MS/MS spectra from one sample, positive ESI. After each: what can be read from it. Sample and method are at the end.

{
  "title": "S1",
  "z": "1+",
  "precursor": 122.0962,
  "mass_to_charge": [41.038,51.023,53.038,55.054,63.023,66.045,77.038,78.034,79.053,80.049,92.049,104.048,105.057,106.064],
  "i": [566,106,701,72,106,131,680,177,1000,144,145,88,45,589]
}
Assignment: The ion is C8H12N+. Class: Pyridines and derivatives. Eluted at 14.1 min.
Peak formulas, by exact mass: 41.038 C3H5+ loss of C5H7N; 51.023 C4H3+ loss of C4H9N; 53.038 C4H5+ loss of C4H7N; 55.054 C4H7+ loss of C4H5N; 63.023 C5H3+ loss of C3H9N; 77.038 C6H5+ loss of C2H7N; 78.034 C5H4N+ loss of C3H8; 79.053 C6H7+ loss of C2H5N; 80.049 C5H6N+ loss of C3H6; 92.049 C6H6N+ loss of C2H6; 106.064 C7H8N+ loss of CH4

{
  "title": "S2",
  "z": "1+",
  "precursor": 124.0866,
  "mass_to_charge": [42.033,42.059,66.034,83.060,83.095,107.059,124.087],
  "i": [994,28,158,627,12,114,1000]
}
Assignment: The ion is C6H10N3+. Eluted at 14.1 min.
Peak formulas, by exact mass: 42.033 C2H4N+ loss of C4H6N2; 66.034 C4H4N+ loss of C2H6N2; 83.060 C4H7N2+ loss of C2H3N; 107.059 C6H7N2+ loss of NH3; 124.087 C6H10N3+ (precursor)

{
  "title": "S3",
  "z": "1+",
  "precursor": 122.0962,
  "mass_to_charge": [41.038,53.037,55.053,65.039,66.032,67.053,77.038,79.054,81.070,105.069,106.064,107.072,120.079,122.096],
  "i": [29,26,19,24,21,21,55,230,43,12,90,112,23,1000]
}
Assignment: Ion C8H12N+, likely [M+H]+ of C8H11N; structure open. Eluted at 14.1 min.
Ranked candidates for C8H11N [M+H]+: 2,4,6-Trimethylpyridine, Cc1cc(C)nc(C)c1 48%; 2,3,6-trimethylpyridine, Cc1ccc(C)c(C)n1 6%; not listed 46%
Peak formulas, by exact mass: 41.038 C3H5+ loss of C5H7N; 55.053 C4H7+ loss of C4H5N; 65.039 C5H5+ loss of C3H7N; 77.038 C6H5+ loss of C2H7N; 79.054 C6H7+ loss of C2H5N; 81.070 C6H9+ loss of C2H3N; 107.072 C7H9N+•; 122.096 C8H12N+ (precursor)

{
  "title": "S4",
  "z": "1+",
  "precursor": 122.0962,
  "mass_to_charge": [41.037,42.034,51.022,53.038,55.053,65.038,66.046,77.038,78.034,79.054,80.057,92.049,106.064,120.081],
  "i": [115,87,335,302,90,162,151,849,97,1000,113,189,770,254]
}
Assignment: Ion C8H12N+, likely [M+H]+ of C8H11N; structure open. Class: Pyridines and derivatives. Eluted at 14.1 min.
Ranked candidates for C8H11N [M+H]+: 2,4,6-Trimethylpyridine, Cc1cc(C)nc(C)c1 28%; 2,3,6-trimethylpyridine, Cc1ccc(C)c(C)n1 6%; 2,3,5-Trimethylpyridine, Cc1cnc(C)c(C)c1 4%; not listed 62%
Peak formulas, by exact mass: 42.034 C2H4N+ loss of C6H8; 51.022 C4H3+ loss of C4H9N; 53.038 C4H5+ loss of C4H7N; 55.053 C4H7+ loss of C4H5N; 65.038 C5H5+ loss of C3H7N; 77.038 C6H5+ loss of C2H7N; 78.034 C5H4N+ loss of C3H8; 79.054 C6H7+ loss of C2H5N; 92.049 C6H6N+ loss of C2H6; 106.064 C7H8N+ loss of CH4

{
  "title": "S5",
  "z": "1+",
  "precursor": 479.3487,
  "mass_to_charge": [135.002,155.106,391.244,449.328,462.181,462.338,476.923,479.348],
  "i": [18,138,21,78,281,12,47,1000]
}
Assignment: No annotation. Eluted at 14.2 min.

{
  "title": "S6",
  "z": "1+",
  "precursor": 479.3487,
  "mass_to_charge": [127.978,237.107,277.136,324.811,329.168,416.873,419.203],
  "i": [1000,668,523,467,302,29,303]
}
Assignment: No annotation. Eluted at 14.2 min.

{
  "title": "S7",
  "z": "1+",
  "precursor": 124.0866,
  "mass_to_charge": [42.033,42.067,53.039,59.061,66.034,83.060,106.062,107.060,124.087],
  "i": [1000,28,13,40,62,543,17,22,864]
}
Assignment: The ion is C6H10N3+. Eluted at 14.2 min.
Peak formulas, by exact mass: 42.033 C2H4N+ loss of C4H6N2; 59.061 C2H7N2+ loss of C4H3N; 66.034 C4H4N+ loss of C2H6N2; 83.060 C4H7N2+ loss of C2H3N; 124.087 C6H10N3+ (precursor)

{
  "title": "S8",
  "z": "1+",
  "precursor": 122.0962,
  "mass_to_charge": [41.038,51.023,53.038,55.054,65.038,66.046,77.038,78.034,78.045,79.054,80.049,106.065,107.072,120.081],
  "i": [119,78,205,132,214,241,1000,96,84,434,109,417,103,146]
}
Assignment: Ion C8H12N+, likely [M+H]+ of C8H11N; structure open. Class: Pyridines and derivatives. Eluted at 14.2 min.
Ranked candidates for C8H11N [M+H]+: 2,4,6-Trimethylpyridine, Cc1cc(C)nc(C)c1 28%; 2,3,6-trimethylpyridine, Cc1ccc(C)c(C)n1 6%; 2,3,5-Trimethylpyridine, Cc1cnc(C)c(C)c1 4%; not listed 62%
Peak formulas, by exact mass: 41.038 C3H5+ loss of C5H7N; 51.023 C4H3+ loss of C4H9N; 53.038 C4H5+ loss of C4H7N; 55.054 C4H7+ loss of C4H5N; 65.038 C5H5+ loss of C3H7N; 77.038 C6H5+ loss of C2H7N; 78.034 C5H4N+ loss of C3H8; 79.054 C6H7+ loss of C2H5N; 80.049 C5H6N+ loss of C3H6; 106.065 C7H8N+ loss of CH4

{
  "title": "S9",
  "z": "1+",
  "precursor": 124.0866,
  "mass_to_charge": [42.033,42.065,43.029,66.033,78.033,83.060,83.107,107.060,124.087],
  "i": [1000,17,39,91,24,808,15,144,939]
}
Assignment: The ion is C6H10N3+. Eluted at 14.2 min.
Peak formulas, by exact mass: 42.033 C2H4N+ loss of C4H6N2; 66.033 C4H4N+ loss of C2H6N2; 83.060 C4H7N2+ loss of C2H3N; 107.060 C6H7N2+ loss of NH3; 124.087 C6H10N3+ (precursor)

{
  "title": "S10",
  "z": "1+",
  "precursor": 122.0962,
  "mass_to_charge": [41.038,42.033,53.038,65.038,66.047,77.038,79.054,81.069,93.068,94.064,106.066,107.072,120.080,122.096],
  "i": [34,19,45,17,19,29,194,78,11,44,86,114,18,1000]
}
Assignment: The ion is C8H12N+. Class: Pyridines and derivatives. Eluted at 14.2 min.
Peak formulas, by exact mass: 41.038 C3H5+ loss of C5H7N; 42.033 C2H4N+ loss of C6H8; 53.038 C4H5+ loss of C4H7N; 65.038 C5H5+ loss of C3H7N; 77.038 C6H5+ loss of C2H7N; 79.054 C6H7+ loss of C2H5N; 81.069 C6H9+ loss of C2H3N; 94.064 C6H8N+ loss of C2H4; 106.066 C7H8N+ loss of CH4; 107.072 C7H9N+•; 122.096 C8H12N+ (precursor)

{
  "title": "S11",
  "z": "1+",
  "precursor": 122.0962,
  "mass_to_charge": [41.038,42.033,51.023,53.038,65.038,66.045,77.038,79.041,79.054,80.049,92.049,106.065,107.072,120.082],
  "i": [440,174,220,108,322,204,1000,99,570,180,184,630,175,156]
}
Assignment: Ion C8H12N+, likely [M+H]+ of C8H11N; structure open. Eluted at 14.2 min.
Ranked candidates for C8H11N [M+H]+: 2,4,6-Trimethylpyridine, Cc1cc(C)nc(C)c1 28%; 2,3,6-trimethylpyridine, Cc1ccc(C)c(C)n1 6%; 2,3,5-Trimethylpyridine, Cc1cnc(C)c(C)c1 4%; not listed 62%
Peak formulas, by exact mass: 41.038 C3H5+ loss of C5H7N; 42.033 C2H4N+ loss of C6H8; 51.023 C4H3+ loss of C4H9N; 53.038 C4H5+ loss of C4H7N; 65.038 C5H5+ loss of C3H7N; 77.038 C6H5+ loss of C2H7N; 79.054 C6H7+ loss of C2H5N; 80.049 C5H6N+ loss of C3H6; 92.049 C6H6N+ loss of C2H6; 106.065 C7H8N+ loss of CH4; 107.072 C7H9N+•

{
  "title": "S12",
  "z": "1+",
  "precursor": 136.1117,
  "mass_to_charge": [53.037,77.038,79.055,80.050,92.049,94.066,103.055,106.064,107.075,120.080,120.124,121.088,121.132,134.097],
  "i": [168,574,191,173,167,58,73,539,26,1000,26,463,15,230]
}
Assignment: The ion is C9H14N+. Eluted at 14.2 min.
Peak formulas, by exact mass: 53.037 C4H5+ loss of C5H9N; 77.038 C6H5+ loss of C3H9N; 80.050 C5H6N+ loss of C4H8; 92.049 C6H6N+ loss of C3H8; 106.064 C7H8N+ loss of C2H6; 120.080 C8H10N+ loss of CH4; 121.088 C8H11N+•

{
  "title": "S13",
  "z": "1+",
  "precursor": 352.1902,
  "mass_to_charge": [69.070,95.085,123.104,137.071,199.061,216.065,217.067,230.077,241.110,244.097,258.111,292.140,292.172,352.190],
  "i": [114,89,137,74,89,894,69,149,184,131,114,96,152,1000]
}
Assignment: The ion is C22H26NO3+. Eluted at 14.2 min.
Peak formulas, by exact mass: 69.070 C5H9+; 95.085 C7H11+; 216.065 C12H10NO3+; 241.110 C15H15NO2+•; 244.097 C14H14NO3+; 258.111 C15H16NO3+ loss of C7H10; 352.190 C22H26NO3+ (precursor)

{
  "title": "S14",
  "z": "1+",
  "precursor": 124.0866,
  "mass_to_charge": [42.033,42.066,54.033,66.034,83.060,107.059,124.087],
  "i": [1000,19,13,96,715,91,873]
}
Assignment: The ion is C6H10N3+. Eluted at 14.2 min.
Peak formulas, by exact mass: 42.033 C2H4N+ loss of C4H6N2; 66.034 C4H4N+ loss of C2H6N2; 83.060 C4H7N2+ loss of C2H3N; 107.059 C6H7N2+ loss of NH3; 124.087 C6H10N3+ (precursor)

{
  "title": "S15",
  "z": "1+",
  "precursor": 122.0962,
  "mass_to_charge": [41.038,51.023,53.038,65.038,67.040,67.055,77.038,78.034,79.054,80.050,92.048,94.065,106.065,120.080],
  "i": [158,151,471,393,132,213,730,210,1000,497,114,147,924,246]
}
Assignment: Ion C8H12N+, likely [M+H]+ of C8H11N; structure open. Class: Pyridines and derivatives. Eluted at 14.2 min.
Ranked candidates for C8H11N [M+H]+: 2,4,6-Trimethylpyridine, Cc1cc(C)nc(C)c1 28%; 2,3,6-trimethylpyridine, Cc1ccc(C)c(C)n1 6%; 2,3,5-Trimethylpyridine, Cc1cnc(C)c(C)c1 4%; not listed 62%
Peak formulas, by exact mass: 41.038 C3H5+ loss of C5H7N; 51.023 C4H3+ loss of C4H9N; 53.038 C4H5+ loss of C4H7N; 65.038 C5H5+ loss of C3H7N; 67.055 C5H7+ loss of C3H5N; 77.038 C6H5+ loss of C2H7N; 78.034 C5H4N+ loss of C3H8; 79.054 C6H7+ loss of C2H5N; 80.050 C5H6N+ loss of C3H6; 92.048 C6H6N+ loss of C2H6; 94.065 C6H8N+ loss of C2H4; 106.065 C7H8N+ loss of CH4

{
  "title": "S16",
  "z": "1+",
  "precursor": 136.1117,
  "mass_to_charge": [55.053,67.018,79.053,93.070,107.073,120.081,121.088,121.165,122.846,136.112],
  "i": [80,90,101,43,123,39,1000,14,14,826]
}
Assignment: The ion is C9H14N+. Eluted at 14.2 min.
Peak formulas, by exact mass: 79.053 C6H7+ loss of C3H7N; 93.070 C7H9+ loss of C2H5N; 107.073 C7H9N+•; 121.088 C8H11N+•; 136.112 C9H14N+ (precursor)

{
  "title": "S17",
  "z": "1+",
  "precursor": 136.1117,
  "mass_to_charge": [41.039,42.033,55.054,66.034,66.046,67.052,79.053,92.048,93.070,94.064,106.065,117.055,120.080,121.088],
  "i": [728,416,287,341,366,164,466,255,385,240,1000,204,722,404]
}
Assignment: The ion is C9H14N+. Eluted at 14.2 min.
Peak formulas, by exact mass: 41.039 C3H5+ loss of C6H9N; 55.054 C4H7+ loss of C5H7N; 66.034 C4H4N+ loss of C5H10; 79.053 C6H7+ loss of C3H7N; 93.070 C7H9+ loss of C2H5N; 94.064 C6H8N+ loss of C3H6; 106.065 C7H8N+ loss of C2H6; 120.080 C8H10N+ loss of CH4; 121.088 C8H11N+•

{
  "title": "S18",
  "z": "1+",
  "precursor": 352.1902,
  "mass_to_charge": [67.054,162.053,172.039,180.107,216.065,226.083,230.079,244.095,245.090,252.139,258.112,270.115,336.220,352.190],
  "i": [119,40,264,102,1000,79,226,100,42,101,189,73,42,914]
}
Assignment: The ion is C22H26NO3+. Eluted at 14.2 min.
Peak formulas, by exact mass: 67.054 C5H7+; 172.039 C10H6NO2+; 216.065 C12H10NO3+; 230.079 C13H12NO3+; 244.095 C14H14NO3+; 252.139 C17H18NO+; 258.112 C15H16NO3+ loss of C7H10; 352.190 C22H26NO3+ (precursor)

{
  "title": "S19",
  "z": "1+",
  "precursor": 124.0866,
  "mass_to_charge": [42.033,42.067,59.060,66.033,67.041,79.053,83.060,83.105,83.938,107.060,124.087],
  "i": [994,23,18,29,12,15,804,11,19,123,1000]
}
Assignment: The ion is C6H10N3+. Eluted at 14.3 min.
Peak formulas, by exact mass: 42.033 C2H4N+ loss of C4H6N2; 83.060 C4H7N2+ loss of C2H3N; 107.060 C6H7N2+ loss of NH3; 124.087 C6H10N3+ (precursor)

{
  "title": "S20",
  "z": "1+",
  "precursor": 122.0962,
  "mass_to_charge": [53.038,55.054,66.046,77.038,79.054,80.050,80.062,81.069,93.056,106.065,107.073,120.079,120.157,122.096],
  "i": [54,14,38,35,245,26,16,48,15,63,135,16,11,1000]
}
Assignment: Ion C8H12N+, likely [M+H]+ of C8H11N; structure open. Class: Pyridines and derivatives. Eluted at 14.3 min.
Ranked candidates for C8H11N [M+H]+: 2,4,6-Trimethylpyridine, Cc1cc(C)nc(C)c1 48%; 2,3,6-trimethylpyridine, Cc1ccc(C)c(C)n1 6%; not listed 46%
Peak formulas, by exact mass: 53.038 C4H5+ loss of C4H7N; 55.054 C4H7+ loss of C4H5N; 77.038 C6H5+ loss of C2H7N; 79.054 C6H7+ loss of C2H5N; 80.050 C5H6N+ loss of C3H6; 81.069 C6H9+ loss of C2H3N; 106.065 C7H8N+ loss of CH4; 107.073 C7H9N+•; 122.096 C8H12N+ (precursor)

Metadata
Species: Aspergillus section Flavi
Instrument: Agilent Quadrupole Time-of-Flight LC/MS
Preparation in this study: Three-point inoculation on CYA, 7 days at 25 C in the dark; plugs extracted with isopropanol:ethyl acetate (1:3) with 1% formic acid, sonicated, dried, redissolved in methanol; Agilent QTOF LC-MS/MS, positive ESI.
Material: agar culture plugs
Time: 7 days
Extract: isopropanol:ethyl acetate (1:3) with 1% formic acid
Medium: Czapek yeast agar (CYA)
Project: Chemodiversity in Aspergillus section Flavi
